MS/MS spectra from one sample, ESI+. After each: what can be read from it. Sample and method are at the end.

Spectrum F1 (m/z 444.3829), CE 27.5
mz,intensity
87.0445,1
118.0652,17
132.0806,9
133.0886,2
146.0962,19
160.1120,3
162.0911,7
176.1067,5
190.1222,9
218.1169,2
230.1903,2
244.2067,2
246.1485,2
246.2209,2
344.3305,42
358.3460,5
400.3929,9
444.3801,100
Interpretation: No confident match or formula.

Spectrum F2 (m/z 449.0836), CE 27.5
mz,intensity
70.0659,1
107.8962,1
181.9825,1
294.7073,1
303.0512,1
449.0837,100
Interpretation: No confident match or formula.

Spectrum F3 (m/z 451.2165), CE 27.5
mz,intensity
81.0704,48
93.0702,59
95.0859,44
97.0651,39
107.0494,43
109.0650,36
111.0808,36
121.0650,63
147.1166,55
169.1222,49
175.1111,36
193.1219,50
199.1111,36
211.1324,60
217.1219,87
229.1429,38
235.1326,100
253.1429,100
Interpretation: Formula C20H34O11 ([M+H]+), rings plus double bonds: 4. No structure assigned.
Assigned peaks: 81.0704: C6H9+; 93.0702: C7H9+; 95.0859: C7H11+; 97.0651: C6H9O+; 107.0494: C7H7O+; 109.0650: C7H9O+; 111.0808: C7H11O+; 121.0650: C8H9O+; 147.1166: C11H15+; 169.1222: C10H17O2+; 175.1111: C12H15O+; 193.1219: C12H17O2+; 199.1111: C14H15O+; 211.1324: C12H19O3+; 217.1219: C14H17O2+; 229.1429: C12H21O4+; 235.1326: C14H19O3+; 253.1429: C14H21O4+

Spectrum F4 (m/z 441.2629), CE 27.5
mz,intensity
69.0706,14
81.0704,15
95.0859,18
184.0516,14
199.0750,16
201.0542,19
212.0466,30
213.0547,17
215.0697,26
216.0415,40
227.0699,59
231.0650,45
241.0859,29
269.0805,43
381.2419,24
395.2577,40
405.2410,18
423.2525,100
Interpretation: The ion is C27H37O5+. Confidence 0.99.
Assigned peaks: 69.0706: C5H9+; 81.0704: C6H9+; 95.0859: C7H11+; 184.0516: C12H8O2+•; 199.0750: C13H11O2+; 201.0542: C12H9O3+; 212.0466: C13H8O3+•; 213.0547: C13H9O3+; 215.0697: C13H11O3+; 216.0415: C12H8O4+•; 227.0699: C14H11O3+; 231.0650: C13H11O4+; 241.0859: C15H13O3+; 269.0805: C16H13O4+; 381.2419: C25H33O3+; 395.2577: C26H35O3+; 423.2525: C27H35O4+

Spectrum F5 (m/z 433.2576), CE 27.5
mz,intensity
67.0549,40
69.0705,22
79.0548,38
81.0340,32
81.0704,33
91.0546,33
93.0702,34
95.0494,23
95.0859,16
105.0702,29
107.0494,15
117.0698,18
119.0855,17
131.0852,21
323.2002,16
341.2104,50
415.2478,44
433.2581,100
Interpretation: The ion is C25H37O6+. Confidence 1.00.
Assigned peaks: 67.0549: C5H7+; 69.0705: C5H9+; 79.0548: C6H7+; 81.0340: C5H5O+; 81.0704: C6H9+; 91.0546: C7H7+; 93.0702: C7H9+; 95.0494: C6H7O+; 95.0859: C7H11+; 105.0702: C8H9+; 107.0494: C7H7O+; 117.0698: C9H9+; 119.0855: C9H11+; 131.0852: C10H11+; 323.2002: C22H27O2+; 341.2104: C22H29O3+; 415.2478: C25H35O5+; 433.2581: precursor

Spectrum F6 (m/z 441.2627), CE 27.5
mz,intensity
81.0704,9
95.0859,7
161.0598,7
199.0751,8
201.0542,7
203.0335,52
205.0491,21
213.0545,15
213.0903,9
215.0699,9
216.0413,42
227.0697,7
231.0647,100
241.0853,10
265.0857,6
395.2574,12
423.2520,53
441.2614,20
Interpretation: The ion is C27H37O5+. Confidence 0.99.
Assigned peaks: 81.0704: C6H9+; 95.0859: C7H11+; 161.0598: C10H9O2+; 199.0751: C13H11O2+; 201.0542: C12H9O3+; 203.0335: C11H7O4+; 205.0491: C11H9O4+; 213.0545: C13H9O3+; 215.0699: C13H11O3+; 216.0413: C12H8O4+•; 227.0697: C14H11O3+; 231.0647: C13H11O4+; 241.0853: C15H13O3+; 395.2574: C26H35O3+; 423.2520: C27H35O4+; 441.2614: precursor

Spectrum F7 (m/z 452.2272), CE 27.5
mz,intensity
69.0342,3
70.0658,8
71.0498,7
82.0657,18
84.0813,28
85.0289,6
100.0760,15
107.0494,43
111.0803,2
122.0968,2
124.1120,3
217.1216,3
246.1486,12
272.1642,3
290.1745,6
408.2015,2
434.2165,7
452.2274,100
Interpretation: The ion is C23H34NO8+. Confidence 0.95.
Assigned peaks: 69.0342: C4H5O+; 70.0658: C4H8N+; 71.0498: C4H7O+; 82.0657: C5H8N+; 84.0813: C5H10N+; 85.0289: C4H5O2+; 100.0760: C5H10NO+; 107.0494: C7H7O+; 124.1120: C8H14N+; 246.1486: C15H20NO2+; 272.1642: C17H22NO2+; 290.1745: C17H24NO3+; 408.2015: C21H30NO7+; 434.2165: C23H32NO7+; 452.2274: precursor

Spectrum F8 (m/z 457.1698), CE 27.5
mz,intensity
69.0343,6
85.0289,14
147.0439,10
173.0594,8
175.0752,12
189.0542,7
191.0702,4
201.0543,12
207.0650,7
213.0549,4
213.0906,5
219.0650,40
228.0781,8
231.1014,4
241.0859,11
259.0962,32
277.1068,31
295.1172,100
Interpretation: C21H29O11+; most likely C21H28O11 as [M+H]+. No structure assigned. Confidence 0.95.
Assigned peaks: 69.0343: C4H5O+; 85.0289: C4H5O2+; 147.0439: C9H7O2+; 173.0594: C11H9O2+; 175.0752: C11H11O2+; 189.0542: C11H9O3+; 191.0702: C11H11O3+; 201.0543: C12H9O3+; 207.0650: C11H11O4+; 213.0906: C14H13O2+; 219.0650: C12H11O4+; 231.1014: C14H15O3+; 241.0859: C15H13O3+; 259.0962: C15H15O4+; 277.1068: C15H17O5+; 295.1172: C15H19O6+

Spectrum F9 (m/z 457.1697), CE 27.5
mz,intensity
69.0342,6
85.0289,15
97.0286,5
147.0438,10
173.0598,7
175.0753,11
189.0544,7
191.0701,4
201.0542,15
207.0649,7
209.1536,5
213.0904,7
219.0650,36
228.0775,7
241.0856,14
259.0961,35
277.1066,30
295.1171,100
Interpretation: C21H29O11+; most likely C21H28O11 as [M+H]+. No structure assigned. Confidence 0.94.
Assigned peaks: 69.0342: C4H5O+; 85.0289: C4H5O2+; 97.0286: C5H5O2+; 147.0438: C9H7O2+; 173.0598: C11H9O2+; 175.0753: C11H11O2+; 189.0544: C11H9O3+; 191.0701: C11H11O3+; 201.0542: C12H9O3+; 207.0649: C11H11O4+; 209.1536: C13H21O2+; 213.0904: C14H13O2+; 219.0650: C12H11O4+; 241.0856: C15H13O3+; 259.0961: C15H15O4+; 277.1066: C15H17O5+; 295.1171: C15H19O6+

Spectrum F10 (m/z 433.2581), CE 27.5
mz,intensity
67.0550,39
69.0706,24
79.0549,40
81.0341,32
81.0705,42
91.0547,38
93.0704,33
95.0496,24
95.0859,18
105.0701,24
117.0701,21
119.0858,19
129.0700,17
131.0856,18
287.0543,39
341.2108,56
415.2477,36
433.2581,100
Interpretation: The ion is C25H37O6+. Confidence 1.00.
Assigned peaks: 67.0550: C5H7+; 69.0706: C5H9+; 79.0549: C6H7+; 81.0341: C5H5O+; 81.0705: C6H9+; 91.0547: C7H7+; 93.0704: C7H9+; 95.0496: C6H7O+; 95.0859: C7H11+; 105.0701: C8H9+; 117.0701: C9H9+; 119.0858: C9H11+; 129.0700: C10H9+; 131.0856: C10H11+; 341.2108: C22H29O3+; 415.2477: C25H35O5+; 433.2581: precursor

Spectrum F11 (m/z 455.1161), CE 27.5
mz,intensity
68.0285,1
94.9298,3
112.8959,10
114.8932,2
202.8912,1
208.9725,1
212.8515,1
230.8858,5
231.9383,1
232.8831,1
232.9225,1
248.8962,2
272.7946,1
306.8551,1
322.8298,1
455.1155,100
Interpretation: Unassigned.

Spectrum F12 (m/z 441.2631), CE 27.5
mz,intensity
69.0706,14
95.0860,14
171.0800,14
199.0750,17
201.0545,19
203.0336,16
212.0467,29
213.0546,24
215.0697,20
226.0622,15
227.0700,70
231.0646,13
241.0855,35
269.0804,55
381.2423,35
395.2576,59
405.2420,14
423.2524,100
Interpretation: The ion is C27H37O5+. Confidence 0.99.
Assigned peaks: 69.0706: C5H9+; 95.0860: C7H11+; 171.0800: C12H11O+; 199.0750: C13H11O2+; 201.0545: C12H9O3+; 203.0336: C11H7O4+; 212.0467: C13H8O3+•; 213.0546: C13H9O3+; 215.0697: C13H11O3+; 226.0622: C14H10O3+•; 227.0700: C14H11O3+; 231.0646: C13H11O4+; 241.0855: C15H13O3+; 269.0804: C16H13O4+; 381.2423: C25H33O3+; 395.2576: C26H35O3+; 405.2420: C27H33O3+; 423.2524: C27H35O4+

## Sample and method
Source given for the study: Coriandrum sativum
Instrument: Q Exactive
Study: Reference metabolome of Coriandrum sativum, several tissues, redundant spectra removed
